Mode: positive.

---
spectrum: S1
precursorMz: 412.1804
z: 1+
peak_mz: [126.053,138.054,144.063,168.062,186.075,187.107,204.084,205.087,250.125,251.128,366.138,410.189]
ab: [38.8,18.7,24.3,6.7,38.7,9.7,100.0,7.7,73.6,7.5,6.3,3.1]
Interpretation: Ion C16H30NO11+, likely [M+H]+ of C16H29NO11; structure open. Class: Organooxygen compounds. Eluted at 95 s.
Annotated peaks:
366.138: C14H24NO10+
250.125: C10H20NO6+
204.084: C8H14NO5+
186.075: C8H12NO4+
144.063: C6H10NO3+
138.054: C7H8NO2+
126.053: C6H8NO2+
Possible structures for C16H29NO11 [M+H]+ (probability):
CCOC1OC(CO)C(O)C(OC2OC(CO)C(O)C(O)C2O)C1NC(C)=O (in silico), p=0.16
CCOC1OC(CO)C(O)C(OC2OC(CO)C(O)C(O)C2NC(C)=O)C1O, p=0.03
not listed, p=0.81

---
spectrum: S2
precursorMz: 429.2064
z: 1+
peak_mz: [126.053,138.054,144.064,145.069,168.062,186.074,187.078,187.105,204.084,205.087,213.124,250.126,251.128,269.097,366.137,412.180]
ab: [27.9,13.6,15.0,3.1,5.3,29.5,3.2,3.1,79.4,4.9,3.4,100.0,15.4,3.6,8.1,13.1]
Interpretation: Ion C16H33N2O11+, likely [M+NH4]+ of C16H29NO11; structure open. Class: Organooxygen compounds. Eluted at 95 s.
Annotated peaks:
412.180: C16H30NO11+
366.137: C14H24NO10+
250.126: C10H20NO6+
204.084: C8H14NO5+
186.074: C8H12NO4+
144.064: C6H10NO3+
138.054: C7H8NO2+
126.053: C6H8NO2+
Possible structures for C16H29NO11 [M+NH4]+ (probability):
CCOC1OC(CO)C(O)C(OC2OC(CO)C(O)C(O)C2O)C1NC(C)=O (in silico), p=0.19
not listed, p=0.81

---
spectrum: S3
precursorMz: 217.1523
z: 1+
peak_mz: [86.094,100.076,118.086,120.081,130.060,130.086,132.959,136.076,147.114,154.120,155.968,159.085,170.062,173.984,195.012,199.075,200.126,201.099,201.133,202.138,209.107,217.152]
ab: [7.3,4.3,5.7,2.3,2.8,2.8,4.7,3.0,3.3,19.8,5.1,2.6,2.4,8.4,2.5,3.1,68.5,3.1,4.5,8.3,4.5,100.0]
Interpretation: Ion C10H21N2O3+, likely [M+H]+ of C10H20N2O3; structure open. Eluted at 96 s.
Annotated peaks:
217.152: C10H21N2O3+ precursor
200.126: C10H18NO3+
154.120: C9H16NO+
136.076: C8H10NO+
130.086: C6H12NO2+
118.086: C5H12NO2+
100.076: C5H10NO+
86.094: C5H12N+
Possible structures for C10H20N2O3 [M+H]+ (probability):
2-(5-aminopentanoylamino)-3-methylbutanoic acid, CC(C)C(NC(=O)CCCCN)C(=O)O, p=0.18
not listed, p=0.82

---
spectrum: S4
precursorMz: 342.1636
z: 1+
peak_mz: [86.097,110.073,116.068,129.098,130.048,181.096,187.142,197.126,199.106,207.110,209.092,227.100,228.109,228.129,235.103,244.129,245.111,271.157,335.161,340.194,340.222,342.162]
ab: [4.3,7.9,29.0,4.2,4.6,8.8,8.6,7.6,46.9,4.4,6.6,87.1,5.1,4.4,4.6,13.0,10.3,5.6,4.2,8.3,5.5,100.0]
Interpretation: Ion C15H24N3O6+, likely [M+H]+ of C15H23N3O6; structure open. Eluted at 96 s.
Annotated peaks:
342.162: C15H24N3O6+ precursor
245.111: C10H17N2O5+
227.100: C10H15N2O4+
207.110: C11H15N2O2+
199.106: C9H15N2O3+
197.126: C10H17N2O2+
187.142: C9H19N2O2+
181.096: C9H13N2O2+
130.048: C5H8NO3+
116.068: C5H10NO2+
86.097: C5H12N+
Possible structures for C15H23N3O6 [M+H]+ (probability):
Pro-Glu-Pro, O=C(O)CCC(NC(=O)C1CCCN1)C(=O)N1CCCC1C(=O)O, p=0.24
not listed, p=0.76

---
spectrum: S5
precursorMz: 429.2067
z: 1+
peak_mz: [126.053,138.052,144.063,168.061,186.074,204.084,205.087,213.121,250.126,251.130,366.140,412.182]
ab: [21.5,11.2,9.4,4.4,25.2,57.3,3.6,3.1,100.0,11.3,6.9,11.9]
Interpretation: Ion C16H33N2O11+, likely [M+NH4]+ of C16H29NO11; structure open. Class: Organooxygen compounds. Eluted at 96 s.
Annotated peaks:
250.126: C10H20NO6+
204.084: C8H14NO5+
186.074: C8H12NO4+
144.063: C6H10NO3+
138.052: C7H8NO2+
126.053: C6H8NO2+
Possible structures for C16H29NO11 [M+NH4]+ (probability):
CCOC1OC(CO)C(O)C(OC2OC(CO)C(O)C(O)C2O)C1NC(C)=O (in silico), p=0.19
not listed, p=0.81

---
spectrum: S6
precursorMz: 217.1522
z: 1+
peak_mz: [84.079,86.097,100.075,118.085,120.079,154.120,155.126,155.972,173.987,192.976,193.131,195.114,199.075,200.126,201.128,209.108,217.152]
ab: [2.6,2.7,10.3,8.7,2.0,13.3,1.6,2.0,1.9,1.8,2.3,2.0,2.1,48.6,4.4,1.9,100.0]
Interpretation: Ion C10H21N2O3+, likely [M+H]+ of C10H20N2O3; structure open. Class: Carboxylic acids and derivatives. Eluted at 97 s.
Annotated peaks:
217.152: C10H21N2O3+ precursor
200.126: C10H18NO3+
154.120: C9H16NO+
120.079: C8H10N+
118.085: C5H12NO2+
100.075: C5H10NO+
86.097: C5H12N+
84.079: C5H10N+
Possible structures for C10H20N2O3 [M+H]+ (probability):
2-(5-aminopentanoylamino)-3-methylbutanoic acid, CC(C)C(NC(=O)CCCCN)C(=O)O, p=0.34
not listed, p=0.66

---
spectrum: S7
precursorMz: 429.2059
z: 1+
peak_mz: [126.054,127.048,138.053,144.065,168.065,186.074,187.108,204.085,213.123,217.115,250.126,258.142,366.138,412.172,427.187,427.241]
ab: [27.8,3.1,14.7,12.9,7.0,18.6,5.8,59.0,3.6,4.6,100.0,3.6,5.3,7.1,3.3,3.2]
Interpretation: Ion C16H33N2O11+, likely [M+NH4]+ of C16H29NO11; structure open. Class: Organooxygen compounds. Eluted at 97 s.
Annotated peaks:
366.138: C14H24NO10+
250.126: C10H20NO6+
217.115: C9H17N2O4+
204.085: C8H14NO5+
187.108: C8H15N2O3+
186.074: C8H12NO4+
168.065: C8H10NO3+
144.065: C6H10NO3+
138.053: C7H8NO2+
126.054: C6H8NO2+
Possible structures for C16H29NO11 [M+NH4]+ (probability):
CCOC1OC(CO)C(O)C(OC2OC(CO)C(O)C(O)C2O)C1NC(C)=O (in silico), p=0.19
not listed, p=0.81

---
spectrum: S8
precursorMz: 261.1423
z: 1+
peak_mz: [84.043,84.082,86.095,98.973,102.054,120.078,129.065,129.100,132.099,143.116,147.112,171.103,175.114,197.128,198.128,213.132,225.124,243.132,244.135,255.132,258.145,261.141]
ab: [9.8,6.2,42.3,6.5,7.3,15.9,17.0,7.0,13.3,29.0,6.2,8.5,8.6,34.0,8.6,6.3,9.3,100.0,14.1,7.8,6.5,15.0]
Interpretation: Ion C11H21N2O5+, likely [M+H]+ of C11H20N2O5; structure open. Class: Carboxylic acids and derivatives. Eluted at 97 s.
Annotated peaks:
261.141: C11H21N2O5+ precursor
243.132: C11H19N2O4+
197.128: C10H17N2O2+
147.112: C6H15N2O2+
143.116: C7H15N2O+
132.099: C6H14NO2+
129.100: C6H13N2O+
129.065: C5H9N2O2+
120.078: C8H10N+
102.054: C4H8NO2+
86.095: C5H12N+
84.043: C4H6NO+
Possible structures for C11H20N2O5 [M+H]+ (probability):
Glu-Leu, CC(C)CC(NC(=O)C(N)CCC(=O)O)C(=O)O, p=0.17
glutamylisoleucine, CCC(C)C(NC(=O)C(N)CCC(=O)O)C(=O)O, p=0.14
gamma-Glutamylleucine, CC(C)CC(NC(=O)CCC(N)C(=O)O)C(=O)O, p=0.05
not listed, p=0.64

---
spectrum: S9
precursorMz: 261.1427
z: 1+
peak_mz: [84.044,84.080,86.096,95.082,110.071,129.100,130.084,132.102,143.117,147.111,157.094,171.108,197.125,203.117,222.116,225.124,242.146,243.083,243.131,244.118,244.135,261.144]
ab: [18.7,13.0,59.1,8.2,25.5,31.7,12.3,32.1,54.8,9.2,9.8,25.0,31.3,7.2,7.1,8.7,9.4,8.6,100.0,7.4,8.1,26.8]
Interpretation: Ion C11H21N2O5+, likely [M+H]+ of C11H20N2O5; structure open. Class: Carboxylic acids and derivatives. Eluted at 98 s.
Annotated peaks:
261.144: C11H21N2O5+ precursor
244.118: C11H18NO5+
243.131: C11H19N2O4+
197.125: C10H17N2O2+
147.111: C6H15N2O2+
143.117: C7H15N2O+
132.102: C6H14NO2+
130.084: C6H12NO2+
129.100: C6H13N2O+
86.096: C5H12N+
84.080: C5H10N+
84.044: C4H6NO+
Possible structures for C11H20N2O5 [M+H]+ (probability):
Glu-Leu, CC(C)CC(NC(=O)C(N)CCC(=O)O)C(=O)O, p=0.08
glutamylisoleucine, CCC(C)C(NC(=O)C(N)CCC(=O)O)C(=O)O, p=0.06
not listed, p=0.86

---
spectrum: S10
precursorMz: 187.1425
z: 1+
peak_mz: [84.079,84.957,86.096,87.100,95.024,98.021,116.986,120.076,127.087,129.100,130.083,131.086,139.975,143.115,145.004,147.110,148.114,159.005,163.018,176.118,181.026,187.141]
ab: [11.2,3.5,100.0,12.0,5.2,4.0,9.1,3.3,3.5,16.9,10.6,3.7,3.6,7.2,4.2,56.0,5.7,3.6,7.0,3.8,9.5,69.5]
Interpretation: Composition C9H19N2O2+; not identified further. Eluted at 100 s.
Annotated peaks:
187.141: C9H19N2O2+ precursor
147.110: C6H15N2O2+
130.083: C6H12NO2+
129.100: C6H13N2O+
86.096: C5H12N+
84.079: C5H10N+

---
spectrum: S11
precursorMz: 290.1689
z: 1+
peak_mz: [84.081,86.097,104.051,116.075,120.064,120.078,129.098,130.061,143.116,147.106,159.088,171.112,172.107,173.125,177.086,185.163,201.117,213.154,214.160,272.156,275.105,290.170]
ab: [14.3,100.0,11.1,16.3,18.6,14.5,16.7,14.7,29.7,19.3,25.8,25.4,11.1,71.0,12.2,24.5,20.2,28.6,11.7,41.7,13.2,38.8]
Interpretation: Ion C12H24N3O5+, likely [M+H]+ of C12H23N3O5; structure open. Eluted at 100 s.
Annotated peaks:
290.170: C12H24N3O5+ precursor
272.156: C12H22N3O4+
185.163: C10H21N2O+
177.086: C6H13N2O4+
173.125: C8H17N2O2+
172.107: C7H14N3O2+
171.112: C8H15N2O2+
143.116: C7H15N2O+
120.064: C4H10NO3+
86.097: C5H12N+
84.081: C5H10N+

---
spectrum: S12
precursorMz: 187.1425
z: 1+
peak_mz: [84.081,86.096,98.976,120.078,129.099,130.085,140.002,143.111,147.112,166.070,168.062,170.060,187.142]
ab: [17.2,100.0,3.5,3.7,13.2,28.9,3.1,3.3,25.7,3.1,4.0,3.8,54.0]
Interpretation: Composition C9H19N2O2+; not identified further. Eluted at 100 s.
Annotated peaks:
187.142: C9H19N2O2+ precursor
147.112: C6H15N2O2+
130.085: C6H12NO2+
86.096: C5H12N+
84.081: C5H10N+

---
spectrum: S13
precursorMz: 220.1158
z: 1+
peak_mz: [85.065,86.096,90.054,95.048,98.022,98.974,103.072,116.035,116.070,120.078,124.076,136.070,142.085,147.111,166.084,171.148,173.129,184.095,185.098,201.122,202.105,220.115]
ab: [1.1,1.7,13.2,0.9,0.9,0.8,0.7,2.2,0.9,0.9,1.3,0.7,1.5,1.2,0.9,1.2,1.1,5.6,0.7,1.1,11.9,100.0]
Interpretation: Level 3: C9H17NO5 | [M+H]+ | pantothenic acid or isomer | CC(C)(CO)C(O)C(=O)NCCC(=O)O. Belongs to Organic oxygen compounds / Organooxygen compounds. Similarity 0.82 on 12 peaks. Eluted at 101 s.
Annotated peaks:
220.115: C9H18NO5+ precursor
202.105: C9H16NO4+
184.095: C9H14NO3+
166.084: C9H12NO2+
142.085: C7H12NO2+
124.076: C7H10NO+
116.035: C4H6NO3+
98.022: C4H4NO2+
95.048: C6H7O+
90.054: C3H8NO2+
85.065: C5H9O+

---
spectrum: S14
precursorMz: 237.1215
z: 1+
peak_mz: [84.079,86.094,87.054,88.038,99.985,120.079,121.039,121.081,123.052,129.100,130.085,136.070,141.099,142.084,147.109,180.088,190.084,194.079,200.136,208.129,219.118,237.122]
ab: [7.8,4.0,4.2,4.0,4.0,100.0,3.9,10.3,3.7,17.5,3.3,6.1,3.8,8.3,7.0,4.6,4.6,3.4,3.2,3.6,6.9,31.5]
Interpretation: Ion C12H17N2O3+, likely [M+H]+ of C12H16N2O3; structure open. Class: Carboxylic acids and derivatives. Eluted at 102 s.
Annotated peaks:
237.122: C12H17N2O3+ precursor
190.084: C11H12NO2+
142.084: C7H12NO2+
129.100: C6H13N2O+
120.079: C8H10N+
87.054: C3H7N2O+
84.079: C5H10N+

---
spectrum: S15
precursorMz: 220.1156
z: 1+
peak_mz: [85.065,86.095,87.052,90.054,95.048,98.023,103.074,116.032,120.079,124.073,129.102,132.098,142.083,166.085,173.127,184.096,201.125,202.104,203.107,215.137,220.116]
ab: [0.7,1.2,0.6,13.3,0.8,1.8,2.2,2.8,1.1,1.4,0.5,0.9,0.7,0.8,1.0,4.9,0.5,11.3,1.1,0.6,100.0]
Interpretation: pantothenic acid, CC(C)(CO)C(O)C(=O)NCCC(=O)O; C9H17NO5, [M+H]+. No standard was run. Class: Organooxygen compounds. Eluted at 104 s.
Annotated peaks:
220.116: C9H18NO5+ precursor
202.104: C9H16NO4+
184.096: C9H14NO3+
166.085: C9H12NO2+
124.073: C7H10NO+
120.079: C8H10N+
116.032: C4H6NO3+ (piece *C(=O)NCCC(=O)O)
103.074: C5H11O2+ (piece *C(O)C(C)(C)CO)
98.023: C4H4NO2+
95.048: C6H7O+
90.054: C3H8NO2+
86.095: C5H12N+
85.065: C5H9O+
Possible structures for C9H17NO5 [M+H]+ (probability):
pantothenic acid, CC(C)(CO)C(O)C(=O)NCCC(=O)O, p=0.92
not listed, p=0.08

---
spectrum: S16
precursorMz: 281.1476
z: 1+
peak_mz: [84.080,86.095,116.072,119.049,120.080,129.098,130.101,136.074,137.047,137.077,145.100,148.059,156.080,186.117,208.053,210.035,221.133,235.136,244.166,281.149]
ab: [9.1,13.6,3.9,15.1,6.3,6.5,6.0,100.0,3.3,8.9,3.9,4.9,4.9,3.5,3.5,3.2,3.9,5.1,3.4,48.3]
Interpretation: [M+H]+ of C14H20N2O4. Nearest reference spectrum Tyrosyl-Valine, CC(C)C(NC(=O)C(N)Cc1ccc(O)cc1)C(=O)O; the fit is partial, so an isomer is as likely. Compound class: Carboxylic acids and derivatives. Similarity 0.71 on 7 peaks. Eluted at 104 s.
Annotated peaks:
281.149: C14H21N2O4+ precursor
156.080: C11H10N+
136.074: C8H10NO+
120.080: C8H10N+
119.049: C8H7O+
86.095: C5H12N+
84.080: C5H10N+

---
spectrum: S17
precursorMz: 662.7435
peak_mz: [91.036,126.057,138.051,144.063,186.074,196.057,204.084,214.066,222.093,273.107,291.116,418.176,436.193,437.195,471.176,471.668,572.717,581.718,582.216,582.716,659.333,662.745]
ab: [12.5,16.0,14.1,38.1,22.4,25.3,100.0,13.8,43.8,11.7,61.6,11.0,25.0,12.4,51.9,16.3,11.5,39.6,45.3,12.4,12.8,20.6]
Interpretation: Unknown. Eluted at 104 s.

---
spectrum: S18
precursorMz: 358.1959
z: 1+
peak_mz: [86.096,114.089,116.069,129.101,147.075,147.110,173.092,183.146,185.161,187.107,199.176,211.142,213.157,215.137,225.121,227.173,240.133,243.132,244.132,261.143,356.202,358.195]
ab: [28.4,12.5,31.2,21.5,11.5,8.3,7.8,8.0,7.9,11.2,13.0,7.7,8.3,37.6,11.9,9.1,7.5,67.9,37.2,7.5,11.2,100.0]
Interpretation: Ion C16H28N3O6+, likely [M+H]+ of C16H27N3O6; structure open. Eluted at 107 s.
Annotated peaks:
358.195: C16H28N3O6+ precursor
261.143: C11H21N2O5+
244.132: C15H18NO2+
243.132: C11H19N2O4+
240.133: C11H18N3O3+
227.173: C12H23N2O2+
225.121: C11H17N2O3+
215.137: C10H19N2O3+
213.157: C11H21N2O2+
211.142: C11H19N2O2+
187.107: C8H15N2O3+
185.161: C10H21N2O+
183.146: C10H19N2O+
173.092: C7H13N2O3+
147.110: C6H15N2O2+
147.075: C5H11N2O3+
129.101: C6H13N2O+
116.069: C5H10NO2+
114.089: C6H12NO+
86.096: C5H12N+

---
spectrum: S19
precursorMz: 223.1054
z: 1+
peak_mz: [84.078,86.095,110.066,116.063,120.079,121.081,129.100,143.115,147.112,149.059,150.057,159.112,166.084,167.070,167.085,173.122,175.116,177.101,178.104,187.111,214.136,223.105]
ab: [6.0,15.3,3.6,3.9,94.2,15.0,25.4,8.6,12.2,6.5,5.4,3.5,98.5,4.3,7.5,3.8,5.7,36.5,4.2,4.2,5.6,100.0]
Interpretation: Glycyl-phenylalanine, NCC(=O)NC(Cc1ccccc1)C(=O)O or a close isomer (C11H14N2O3, [M+H]+). Class: Carboxylic acids and derivatives. Eluted at 108 s.
Annotated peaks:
223.105: C11H15N2O3+ precursor
177.101: C10H13N2O+
167.070: C9H11O3+
166.084: C9H12NO2+
149.059: C9H9O2+
120.079: C8H10N+
86.095: C5H12N+
84.078: C5H10N+
Possible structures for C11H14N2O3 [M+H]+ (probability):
Glycyl-phenylalanine, NCC(=O)NC(Cc1ccccc1)C(=O)O, p=0.95
not listed, p=0.05

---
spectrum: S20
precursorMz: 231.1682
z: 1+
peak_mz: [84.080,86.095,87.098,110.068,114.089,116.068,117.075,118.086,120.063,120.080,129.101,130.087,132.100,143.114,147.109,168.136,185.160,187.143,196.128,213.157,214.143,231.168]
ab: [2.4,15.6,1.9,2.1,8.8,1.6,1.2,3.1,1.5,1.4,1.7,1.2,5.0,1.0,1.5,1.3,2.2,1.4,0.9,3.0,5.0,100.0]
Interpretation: Ion C11H23N2O3+, likely [M+H]+ of C11H22N2O3; structure open. Class: Carboxylic acids and derivatives. Eluted at 110 s.
Annotated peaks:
231.168: C11H23N2O3+ precursor
214.143: C11H20NO3+
213.157: C11H21N2O2+
187.143: C9H19N2O2+
168.136: C10H18NO+
132.100: C6H14NO2+
129.101: C6H13N2O+
120.080: C8H10N+
118.086: C5H12NO2+
116.068: C5H10NO2+
114.089: C6H12NO+
86.095: C5H12N+
84.080: C5H10N+
Possible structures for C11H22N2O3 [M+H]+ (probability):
2-(6-aminohexanoylamino)-3-methylbutanoic acid, CC(C)C(NC(=O)CCCCCN)C(=O)O, p=0.08
Leucylvaline, CC(C)CC(N)C(=O)NC(C(=O)O)C(C)C, p=0.03
not listed, p=0.89

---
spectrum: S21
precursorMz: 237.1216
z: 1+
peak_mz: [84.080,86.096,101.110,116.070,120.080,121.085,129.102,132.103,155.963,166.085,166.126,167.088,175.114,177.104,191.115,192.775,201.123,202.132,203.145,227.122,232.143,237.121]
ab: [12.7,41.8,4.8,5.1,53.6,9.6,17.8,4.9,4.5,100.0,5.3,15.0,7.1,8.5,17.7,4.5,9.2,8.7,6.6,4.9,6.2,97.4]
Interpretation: Composition C12H17N2O3+; not identified further. Class: Carboxylic acids and derivatives. Eluted at 111 s.
Annotated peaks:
237.121: C12H17N2O3+ precursor
191.115: C11H15N2O+
166.085: C9H12NO2+
129.102: C6H13N2O+
120.080: C8H10N+
116.070: C5H10NO2+
86.096: C5H12N+
84.080: C5H10N+

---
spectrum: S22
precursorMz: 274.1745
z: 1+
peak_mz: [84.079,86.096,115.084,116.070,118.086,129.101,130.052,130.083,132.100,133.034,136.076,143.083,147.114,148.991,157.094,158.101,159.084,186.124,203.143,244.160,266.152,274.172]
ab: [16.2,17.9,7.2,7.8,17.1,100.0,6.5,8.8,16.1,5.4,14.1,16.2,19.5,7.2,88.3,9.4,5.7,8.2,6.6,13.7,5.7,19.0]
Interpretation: Ion C12H24N3O4+, likely [M+H]+ of C12H23N3O4; structure open. Eluted at 111 s.
Annotated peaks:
274.172: C12H24N3O4+ precursor
147.114: C11H15+
143.083: C11H11+
136.076: C8H10NO+
132.100: C6H14NO2+
130.083: C6H12NO2+
129.101: C6H13N2O+
118.086: C5H12NO2+
116.070: C5H10NO2+
115.084: C5H11N2O+
86.096: C5H12N+
84.079: C5H10N+

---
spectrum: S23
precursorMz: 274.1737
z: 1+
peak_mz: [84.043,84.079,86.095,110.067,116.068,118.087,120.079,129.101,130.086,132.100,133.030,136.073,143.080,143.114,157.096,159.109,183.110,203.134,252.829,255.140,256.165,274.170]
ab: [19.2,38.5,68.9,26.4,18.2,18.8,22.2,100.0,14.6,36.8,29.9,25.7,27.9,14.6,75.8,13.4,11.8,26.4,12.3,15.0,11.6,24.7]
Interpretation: Ion C12H24N3O4+, likely [M+H]+ of C12H23N3O4; structure open. Eluted at 112 s.
Annotated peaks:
256.165: C12H22N3O3+
183.110: C9H15N2O2+
157.096: C7H13N2O2+
143.080: C6H11N2O2+
136.073: C8H10NO+
132.100: C6H14NO2+
130.086: C6H12NO2+
129.101: C6H13N2O+
120.079: C8H10N+
116.068: C5H10NO2+
86.095: C5H12N+
84.079: C5H10N+
84.043: C4H6NO+

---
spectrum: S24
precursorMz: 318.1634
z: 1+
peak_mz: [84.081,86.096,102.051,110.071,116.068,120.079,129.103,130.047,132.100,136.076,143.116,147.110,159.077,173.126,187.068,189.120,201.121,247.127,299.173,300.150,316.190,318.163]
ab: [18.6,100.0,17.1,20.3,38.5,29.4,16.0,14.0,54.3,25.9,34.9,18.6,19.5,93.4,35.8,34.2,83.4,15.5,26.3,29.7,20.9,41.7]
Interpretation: Ion C13H24N3O6+, likely [M+H]+ of C13H23N3O6; structure open. Eluted at 113 s.
Annotated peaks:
318.163: C13H24N3O6+ precursor
300.150: C13H22N3O5+
247.127: C10H19N2O5+
201.121: C9H17N2O3+
189.120: C8H17N2O3+
187.068: C7H11N2O4+
173.126: C8H17N2O2+
147.110: C6H15N2O2+
143.116: C7H15N2O+
136.076: C8H10NO+
132.100: C6H14NO2+
130.047: C5H8NO3+
120.079: C8H10N+
116.068: C5H10NO2+
110.071: C5H8N3+
86.096: C5H12N+
84.081: C5H10N+

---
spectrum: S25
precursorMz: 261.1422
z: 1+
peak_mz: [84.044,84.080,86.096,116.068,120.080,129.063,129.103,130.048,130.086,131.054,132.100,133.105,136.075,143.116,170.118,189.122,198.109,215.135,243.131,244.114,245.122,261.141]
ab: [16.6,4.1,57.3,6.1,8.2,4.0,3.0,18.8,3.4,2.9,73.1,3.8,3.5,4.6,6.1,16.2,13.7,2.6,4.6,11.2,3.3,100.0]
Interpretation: Level 3: C11H20N2O5 | [M+H]+ | gamma-Glutamylleucine or isomer | CC(C)CC(N=C(O)CCC(N)C(=O)O)C(=O)O. Class: Organic acids and derivatives > Carboxylic acids and derivatives. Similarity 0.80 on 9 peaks. Eluted at 113 s.
Annotated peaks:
261.141: C11H21N2O5+ precursor
244.114: C11H18NO5+
243.131: C11H19N2O4+
198.109: C10H16NO3+
132.100: C6H14NO2+
130.048: C5H8NO3+
86.096: C5H12N+
84.044: C4H6NO+

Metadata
Species: Mus musculus
MS platform: maXis
Preparation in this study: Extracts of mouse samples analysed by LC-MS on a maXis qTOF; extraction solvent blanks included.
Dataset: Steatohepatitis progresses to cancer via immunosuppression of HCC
Tags: HCC, NAFLD, NASH
